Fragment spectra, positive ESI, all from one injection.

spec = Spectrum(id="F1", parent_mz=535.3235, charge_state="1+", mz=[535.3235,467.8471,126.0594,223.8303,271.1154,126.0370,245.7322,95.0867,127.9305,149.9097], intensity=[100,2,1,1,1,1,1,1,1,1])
Not annotated. Eluted at 337 s.

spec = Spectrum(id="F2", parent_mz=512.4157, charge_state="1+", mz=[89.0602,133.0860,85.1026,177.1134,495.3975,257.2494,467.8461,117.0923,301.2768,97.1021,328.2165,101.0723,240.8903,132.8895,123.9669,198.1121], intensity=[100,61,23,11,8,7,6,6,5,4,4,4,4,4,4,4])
The ion is C26H58NO8+. This ion alone may not settle the call. Eluted at 334 s.
Peak assignments: 257.2494: C16H33O2+; 177.1134: C8H17O4+; 133.0860: C6H13O3+; 117.0923: C6H13O2+; 97.1021: C7H13+; 89.0602: C4H9O2+

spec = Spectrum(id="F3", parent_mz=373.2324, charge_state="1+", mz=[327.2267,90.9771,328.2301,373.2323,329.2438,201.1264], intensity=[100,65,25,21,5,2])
Not annotated. Eluted at 339 s.

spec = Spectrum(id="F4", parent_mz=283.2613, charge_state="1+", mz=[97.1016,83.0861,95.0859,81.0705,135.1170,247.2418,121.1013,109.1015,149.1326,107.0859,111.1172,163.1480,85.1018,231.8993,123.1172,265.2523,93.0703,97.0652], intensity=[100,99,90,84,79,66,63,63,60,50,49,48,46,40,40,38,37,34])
The ion is C18H35O2+. Eluted at 344 s.
Peak assignments: 265.2523: C18H33O+; 149.1326: C11H17+; 135.1170: C10H15+; 123.1172: C9H15+; 121.1013: C9H13+; 111.1172: C8H15+; 109.1015: C8H13+; 107.0859: C8H11+; 97.1016: C7H13+; 97.0652: C6H9O+; 95.0859: C7H11+; 93.0703: C7H9+; 85.1018: C6H13+; 83.0861: C6H11+; 81.0705: C6H9+

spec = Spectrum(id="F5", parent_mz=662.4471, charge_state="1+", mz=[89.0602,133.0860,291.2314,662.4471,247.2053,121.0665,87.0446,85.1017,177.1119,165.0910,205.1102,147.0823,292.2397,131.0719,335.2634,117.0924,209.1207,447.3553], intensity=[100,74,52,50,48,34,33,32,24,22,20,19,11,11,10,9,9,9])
The ion is C34H64NO11+. Eluted at 334 s.
Peak assignments: 662.4471: C34H64NO11+ (precursor); 292.2397: C19H32O2+•; 205.1102: C12H15NO2+•; 177.1119: C8H17O4+; 165.0910: C10H13O2+; 133.0860: C6H13O3+; 117.0924: C6H13O2+; 89.0602: C4H9O2+; 87.0446: C4H7O2+; 85.1017: C6H13+

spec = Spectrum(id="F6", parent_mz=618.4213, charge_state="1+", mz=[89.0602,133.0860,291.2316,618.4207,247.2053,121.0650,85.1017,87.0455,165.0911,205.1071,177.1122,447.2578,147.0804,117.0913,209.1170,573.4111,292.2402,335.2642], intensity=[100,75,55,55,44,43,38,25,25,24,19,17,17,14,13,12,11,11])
Ion C32H60NO10+, likely [M+NH4]+ of C32H56O10; structure open. Eluted at 335 s.
Peak assignments: 618.4207: C32H60NO10+ (precursor); 292.2402: C19H32O2+•; 291.2316: C19H31O2+; 205.1071: C9H17O5+; 177.1122: C8H17O4+; 165.0911: C10H13O2+; 147.0804: C10H11O+; 133.0860: C6H13O3+; 121.0650: C8H9O+; 117.0913: C6H13O2+; 89.0602: C4H9O2+; 85.1017: C6H13+
Chance of each structure for C32H56O10 [M+NH4]+: CCCCCCCCCc1ccc(OCCOCCOCCOCCOCCOCCOCCOCCC(=O)O)cc1, p=0.30; CCCCCCCCCc1ccc(OCCOCCOCCOCCOCCOCCOCCOCC(=O)OC)cc1, p=0.03; none of these, p=0.67

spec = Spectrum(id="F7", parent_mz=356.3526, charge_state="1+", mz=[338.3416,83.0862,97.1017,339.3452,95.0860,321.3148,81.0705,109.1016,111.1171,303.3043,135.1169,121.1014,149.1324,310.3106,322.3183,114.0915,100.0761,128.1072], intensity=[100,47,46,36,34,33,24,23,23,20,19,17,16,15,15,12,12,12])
Ion C22H46NO2+, likely [M+H]+ of C22H45NO2; structure open. Likely class: Fatty Acyls. Eluted at 342 s.
Peak assignments: 338.3416: C22H44NO+; 310.3106: C20H40NO+; 149.1324: C11H17+; 135.1169: C10H15+; 128.1072: C7H14NO+; 121.1014: C9H13+; 114.0915: C6H12NO+; 111.1171: C8H15+; 109.1016: C8H13+; 100.0761: C5H10NO+; 97.1017: C7H13+; 95.0860: C7H11+; 83.0862: C6H11+; 81.0705: C6H9+

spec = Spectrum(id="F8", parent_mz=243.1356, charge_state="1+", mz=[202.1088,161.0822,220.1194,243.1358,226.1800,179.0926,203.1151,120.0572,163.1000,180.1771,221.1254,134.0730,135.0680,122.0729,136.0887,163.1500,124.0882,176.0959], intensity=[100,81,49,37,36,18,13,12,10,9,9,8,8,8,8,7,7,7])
The ion is C12H15N6+. This ion alone may not settle the call. Eluted at 391 s.
Peak assignments: 243.1358: C12H15N6+ (precursor); 202.1088: C10H12N5+; 161.0822: C8H9N4+; 135.0680: C6H7N4+; 124.0882: C6H10N3+

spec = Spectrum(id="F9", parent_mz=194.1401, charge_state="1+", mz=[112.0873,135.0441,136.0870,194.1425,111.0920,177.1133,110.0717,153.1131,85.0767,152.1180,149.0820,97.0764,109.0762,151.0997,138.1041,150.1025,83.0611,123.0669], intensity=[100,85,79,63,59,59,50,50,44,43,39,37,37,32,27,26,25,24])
The ion is C9H16N5+. Eluted at 427 s.
Peak assignments: 194.1425: C9H16N5+ (precursor); 153.1131: C7H13N4+; 152.1180: C8H14N3+; 150.1025: C8H12N3+; 149.0820: C7H9N4+; 136.0870: C7H10N3+; 123.0669: C5H7N4+; 112.0873: C5H10N3+; 111.0920: C6H11N2+; 110.0717: C5H8N3+; 109.0762: C6H9N2+; 97.0764: C5H9N2+; 85.0767: C4H9N2+; 83.0611: C4H7N2+

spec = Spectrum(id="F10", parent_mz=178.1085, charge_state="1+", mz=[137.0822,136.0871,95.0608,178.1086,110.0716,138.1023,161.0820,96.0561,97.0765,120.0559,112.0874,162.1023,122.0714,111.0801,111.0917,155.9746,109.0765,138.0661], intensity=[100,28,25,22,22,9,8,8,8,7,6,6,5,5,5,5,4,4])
The ion is C8H12N5+. Eluted at 355 s.
Peak assignments: 178.1086: C8H12N5+ (precursor); 161.0820: C8H9N4+; 138.1023: C7H12N3+; 137.0822: C6H9N4+; 136.0871: C7H10N3+; 122.0714: C6H8N3+; 120.0559: C6H6N3+; 112.0874: C5H10N3+; 111.0917: C6H11N2+; 110.0716: C5H8N3+; 109.0765: C6H9N2+; 97.0765: C5H9N2+; 96.0561: C4H6N3+; 95.0608: C5H7N2+

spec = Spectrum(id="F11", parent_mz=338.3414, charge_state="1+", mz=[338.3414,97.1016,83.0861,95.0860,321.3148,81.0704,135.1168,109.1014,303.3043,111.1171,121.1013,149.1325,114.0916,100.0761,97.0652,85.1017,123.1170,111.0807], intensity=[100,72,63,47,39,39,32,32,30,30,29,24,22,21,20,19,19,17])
The ion is C22H44NO+. Likely class: Fatty Acyls. Eluted at 350 s.
Peak assignments: 338.3414: C22H44NO+ (precursor); 149.1325: C11H17+; 135.1168: C10H15+; 123.1170: C9H15+; 121.1013: C9H13+; 114.0916: C6H12NO+; 111.1171: C8H15+; 111.0807: C7H11O+; 109.1014: C8H13+; 100.0761: C5H10NO+; 97.1016: C7H13+; 97.0652: C6H9O+; 95.0860: C7H11+; 85.1017: C6H13+; 83.0861: C6H11+; 81.0704: C6H9+

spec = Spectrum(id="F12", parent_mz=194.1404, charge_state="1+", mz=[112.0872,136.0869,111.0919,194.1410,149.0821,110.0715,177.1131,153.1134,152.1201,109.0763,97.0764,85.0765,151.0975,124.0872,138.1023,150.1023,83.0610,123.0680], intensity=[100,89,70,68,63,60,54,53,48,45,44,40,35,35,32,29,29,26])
The ion is C9H16N5+. Eluted at 457 s.
Peak assignments: 194.1410: C9H16N5+ (precursor); 153.1134: C7H13N4+; 151.0975: C7H11N4+; 150.1023: C8H12N3+; 149.0821: C7H9N4+; 138.1023: C7H12N3+; 136.0869: C7H10N3+; 124.0872: C6H10N3+; 123.0680: C5H7N4+; 112.0872: C5H10N3+; 111.0919: C6H11N2+; 110.0715: C5H8N3+; 109.0763: C6H9N2+; 97.0764: C5H9N2+; 85.0765: C4H9N2+; 83.0610: C4H7N2+

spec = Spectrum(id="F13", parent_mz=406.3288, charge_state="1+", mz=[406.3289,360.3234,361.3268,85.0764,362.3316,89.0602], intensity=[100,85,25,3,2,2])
Ion C23H45NNaO3+, likely [M+Na]+ of C23H45NO3; structure open. This ion alone may not settle the call. Eluted at 350 s.
Peak assignments: 406.3289: C23H45NNaO3+ (precursor); 360.3234: C22H43NNaO+

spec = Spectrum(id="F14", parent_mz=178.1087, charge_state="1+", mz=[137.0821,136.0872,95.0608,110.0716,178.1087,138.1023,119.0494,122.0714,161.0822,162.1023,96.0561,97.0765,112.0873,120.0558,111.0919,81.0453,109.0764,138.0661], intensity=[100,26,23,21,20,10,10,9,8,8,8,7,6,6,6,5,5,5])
The ion is C8H12N5+. Eluted at 424 s.
Peak assignments: 178.1087: C8H12N5+ (precursor); 161.0822: C8H9N4+; 138.1023: C7H12N3+; 137.0821: C6H9N4+; 136.0872: C7H10N3+; 122.0714: C6H8N3+; 120.0558: C6H6N3+; 112.0873: C5H10N3+; 111.0919: C6H11N2+; 110.0716: C5H8N3+; 109.0764: C6H9N2+; 97.0765: C5H9N2+; 96.0561: C4H6N3+; 95.0608: C5H7N2+; 81.0453: C4H5N2+

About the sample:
Source given for the study: environmental samples
Mass spectrometer: Q-Exactive
Preparation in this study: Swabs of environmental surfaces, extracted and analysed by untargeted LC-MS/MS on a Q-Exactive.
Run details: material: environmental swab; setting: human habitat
Data set: MS Human Habitat Group 2
